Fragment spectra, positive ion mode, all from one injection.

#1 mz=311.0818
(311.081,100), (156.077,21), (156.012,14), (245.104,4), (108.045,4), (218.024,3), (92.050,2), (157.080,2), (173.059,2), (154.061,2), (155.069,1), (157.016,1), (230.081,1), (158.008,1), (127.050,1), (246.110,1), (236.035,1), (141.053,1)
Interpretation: [M+H]+ of C12H14N4O4S: Sulfadimethoxine, COc1cc(NS(=O)(=O)c2ccc(N)cc2)nc(OC)n1, or an isomer much like it. Likely class: Benzene and substituted derivatives. Confidence 1.00. Eluted at 143 s.
Peaks: 311.081 = C12H15N4O4S+ precursor | 245.104 = C12H13N4O2+ | 218.024 = C6H8N3O4S+ | 156.077 = C6H10N3O2+ | 156.012 = C6H6NO2S+ | 154.061 = C6H8N3O2+ | 108.045 = C6H6NO+ | 92.050 = C6H6N+
Candidates for C12H14N4O4S [M+H]+, with the chance of each: Sulfadimethoxine, COc1cc(NS(=O)(=O)c2ccc(N)cc2)nc(OC)n1: 40% | sulphamoprine, COc1cc(OC)nc(NS(=O)(=O)c2ccc(N)cc2)n1: 9% | Sulfadoxine, COc1ncnc(NS(=O)(=O)c2ccc(N)cc2)c1OC: 5% | none of these: 46%

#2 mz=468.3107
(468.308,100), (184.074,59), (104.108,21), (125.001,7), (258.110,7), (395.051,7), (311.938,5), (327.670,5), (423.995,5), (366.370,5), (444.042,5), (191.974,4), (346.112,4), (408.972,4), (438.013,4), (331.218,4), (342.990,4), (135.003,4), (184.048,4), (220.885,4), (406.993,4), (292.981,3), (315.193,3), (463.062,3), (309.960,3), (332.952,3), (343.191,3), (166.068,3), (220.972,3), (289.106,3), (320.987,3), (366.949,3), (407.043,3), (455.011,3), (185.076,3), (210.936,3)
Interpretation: LPC 14:0, C22H46NO7P, [M+H]+; lysophosphatidylcholine by its class-specific fragments. The spectrum gives chain length, not branching or attachment site. Eluted at 205 s.
Peaks: 468.308 = C22H47NO7P+ precursor | 315.193 = C13H32O6P+ | 258.110 = C8H21NO6P+ | 184.074 = C5H15NO4P+ | 104.108 = C5H14NO+

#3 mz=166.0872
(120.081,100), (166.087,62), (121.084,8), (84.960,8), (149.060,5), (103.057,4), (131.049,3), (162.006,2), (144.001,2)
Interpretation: [M+H]+ of Phenylalanine (C9H11NO2); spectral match. NC(Cc1ccccc1)C(=O)O. Class: Organic acids and derivatives / Carboxylic acids and derivatives. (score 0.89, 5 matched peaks). Eluted at 43 s.
Peaks: 166.087 = C9H12NO2+ precursor | 149.060 = C9H9O2+ | 131.049 = C9H7O+ | 120.081 = C8H10N+

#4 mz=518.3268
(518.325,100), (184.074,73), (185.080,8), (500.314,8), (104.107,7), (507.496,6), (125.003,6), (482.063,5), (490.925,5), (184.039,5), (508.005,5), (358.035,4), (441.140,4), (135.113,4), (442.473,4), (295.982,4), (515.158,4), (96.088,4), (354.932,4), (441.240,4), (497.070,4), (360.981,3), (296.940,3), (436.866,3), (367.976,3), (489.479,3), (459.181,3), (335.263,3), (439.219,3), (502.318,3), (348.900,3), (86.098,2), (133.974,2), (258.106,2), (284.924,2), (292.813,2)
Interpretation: Lipid: LPC 18:3 (C26H48NO7P, [M+H]+). Eluted at 209 s.
Peaks: 518.325 = C26H49NO7P+ precursor | 500.314 = C26H47NO6P+ | 441.240 = C23H38O6P+ | 185.080 = C9H13O4+ | 184.074 = C5H15NO4P+ | 184.039 = C11H6NO2+ | 104.107 = C5H14NO+

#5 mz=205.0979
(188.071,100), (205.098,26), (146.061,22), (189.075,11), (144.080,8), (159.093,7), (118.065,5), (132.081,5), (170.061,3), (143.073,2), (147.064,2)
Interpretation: C11H12N2O2, seen as [M+H]+. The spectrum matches Tryptophan, NC(Cc1c[nH]c2ccccc12)C(=O)O (MSI level 2). The spectrum does not separate it from O=C(O)CNCc1c[nH]c2ccccc12. Compound class: Organoheterocyclic compounds / Indoles and derivatives. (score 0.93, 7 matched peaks). Eluted at 95 s.
Peaks: 205.098 = C11H13N2O2+ precursor | 188.071 = C11H10NO2+ | 170.061 = C11H8NO+ | 146.061 = C9H8NO+ | 144.080 = C10H10N+ | 132.081 = C9H10N+ | 118.065 = C8H8N+

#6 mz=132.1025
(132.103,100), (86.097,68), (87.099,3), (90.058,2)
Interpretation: Ion C6H14NO2+, likely [M+H]+ of C6H13NO2; structure open. Likely class: Carboxylic acids and derivatives. Confidence 0.99. Eluted at 20 s.
Peaks: 132.103 = C6H14NO2+ precursor | 86.097 = C5H12N+
Candidates for C6H13NO2 [M+H]+, with the chance of each: 2-(propylamino)propanoic acid, CCCNC(C)C(=O)O: 10% | Leucine, CC(C)CC(N)C(=O)O: 9% | none of these: 81%

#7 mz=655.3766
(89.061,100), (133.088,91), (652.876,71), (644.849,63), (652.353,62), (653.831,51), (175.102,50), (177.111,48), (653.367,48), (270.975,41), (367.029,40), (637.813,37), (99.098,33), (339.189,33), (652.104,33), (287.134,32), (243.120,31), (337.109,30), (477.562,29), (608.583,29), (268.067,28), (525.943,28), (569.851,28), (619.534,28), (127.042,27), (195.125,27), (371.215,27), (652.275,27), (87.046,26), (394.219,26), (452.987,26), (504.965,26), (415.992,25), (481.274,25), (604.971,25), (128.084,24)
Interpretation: No annotation. Eluted at 134 s.

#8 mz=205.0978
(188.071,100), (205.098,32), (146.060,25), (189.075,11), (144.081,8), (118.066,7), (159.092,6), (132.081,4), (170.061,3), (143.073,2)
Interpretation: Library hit: Tryptophan; C11H12N2O2; [M+H]+; c1(CC(N)C(=O)O)c[nH]c2ccccc12. Could also be O=C(O)CNCc1c[nH]c2ccccc12. Belongs to Indoles and derivatives. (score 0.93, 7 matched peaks). Eluted at 98 s.
Peaks: 205.098 = C11H13N2O2+ precursor | 188.071 = C11H10NO2+ | 170.061 = C11H8NO+ | 159.092 = C10H11N2+ | 146.060 = C9H8NO+ | 144.081 = C10H10N+ | 132.081 = C9H10N+ | 118.066 = C8H8N+

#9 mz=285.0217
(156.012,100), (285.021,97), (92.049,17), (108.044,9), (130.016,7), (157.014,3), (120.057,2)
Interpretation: Putatively Sulfachloropyridazine (C10H9ClN4O2S, [M+H]+): Nc1ccc(S(=O)(=O)Nc2ccc(Cl)nn2)cc1 Could also be Sulfaclozine (Nc1ccc(S(=O)(=O)Nc2cncc(Cl)n2)cc1). Belongs to Benzenoids / Benzene and substituted derivatives. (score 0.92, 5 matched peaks). Eluted at 125 s.
Peaks: 285.021 = C10H10ClN4O2S+ precursor | 156.012 = C6H6NO2S+ | 130.016 = C4H5ClN3+ | 108.044 = C6H6NO+ | 92.049 = C6H6N+

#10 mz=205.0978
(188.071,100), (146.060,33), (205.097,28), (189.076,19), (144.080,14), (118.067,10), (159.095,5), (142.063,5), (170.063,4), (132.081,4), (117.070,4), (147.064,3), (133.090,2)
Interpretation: C11H12N2O2, seen as [M+H]+. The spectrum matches Tryptophan, C(N)(Cc1c[nH]c2ccccc12)C(=O)O (MSI level 2). The spectrum does not separate it from O=C(O)CNCc1c[nH]c2ccccc12. (Organoheterocyclic compounds > Indoles and derivatives). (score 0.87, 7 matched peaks). Eluted at 93 s.
Peaks: 205.097 = C11H13N2O2+ precursor | 188.071 = C11H10NO2+ | 146.060 = C9H8NO+ | 144.080 = C10H10N+ | 132.081 = C9H10N+ | 117.070 = C9H9+

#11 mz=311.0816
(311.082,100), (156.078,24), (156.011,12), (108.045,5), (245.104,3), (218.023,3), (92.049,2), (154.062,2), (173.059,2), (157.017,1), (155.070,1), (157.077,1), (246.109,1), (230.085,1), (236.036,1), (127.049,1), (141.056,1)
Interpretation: Neutral formula C12H14N4O4S ([M+H]+); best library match Sulfadimethoxine, SMILES COc1cc(NS(=O)(=O)c2ccc(N)cc2)nc(OC)n1. The isomer Sulfadoxine (COc1ncnc(NS(=O)(=O)c2ccc(N)cc2)c1OC) fits about as well. (Benzene and substituted derivatives). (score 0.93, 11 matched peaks). Eluted at 144 s.
Peaks: 311.082 = C12H15N4O4S+ precursor | 245.104 = C12H13N4O2+ | 218.023 = C6H8N3O4S+ | 156.078 = C6H10N3O2+ | 156.011 = C6H6NO2S+ | 155.070 = C8H11O3+ | 154.062 = C6H8N3O2+ | 127.049 = C5H7N2O2+ | 108.045 = C6H6NO+ | 92.049 = C6H6N+

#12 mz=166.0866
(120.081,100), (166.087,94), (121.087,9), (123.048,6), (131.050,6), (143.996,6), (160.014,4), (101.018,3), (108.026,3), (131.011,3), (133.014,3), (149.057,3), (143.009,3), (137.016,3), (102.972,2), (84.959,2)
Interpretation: Ion C9H12NO2+, likely [M+H]+ of C9H11NO2; structure open. Confidence 0.97. Eluted at 24 s.
Peaks: 166.087 = C9H12NO2+ precursor | 131.050 = C9H7O+ | 120.081 = C8H10N+
Candidates, with the chance of each: Cinnamic acid, O=C(O)C=Cc1ccccc1 as [M+NH4]+: 19% | Phenylalanine, NC(Cc1ccccc1)C(=O)O as [M+H]+: 6% | none of these: 75%

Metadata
Organism or sample type: Mus musculus
Instrument: Bruker impact HD (Q-TOF)
Study design: Metabolomics of maternal and fetal tissues and biofluids in a mouse maternal immune stimulation (MIA) model at embryonic day 17.5. Dams were injected with saline or poly(I:C), and many organs were sampled to study the fetomaternal metabolome and the microbiome's role.
Preparation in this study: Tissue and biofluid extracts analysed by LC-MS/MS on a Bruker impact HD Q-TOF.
Treatment: saline (vehicle control)
Material: serum
Time: embryonic day 17.5
Study: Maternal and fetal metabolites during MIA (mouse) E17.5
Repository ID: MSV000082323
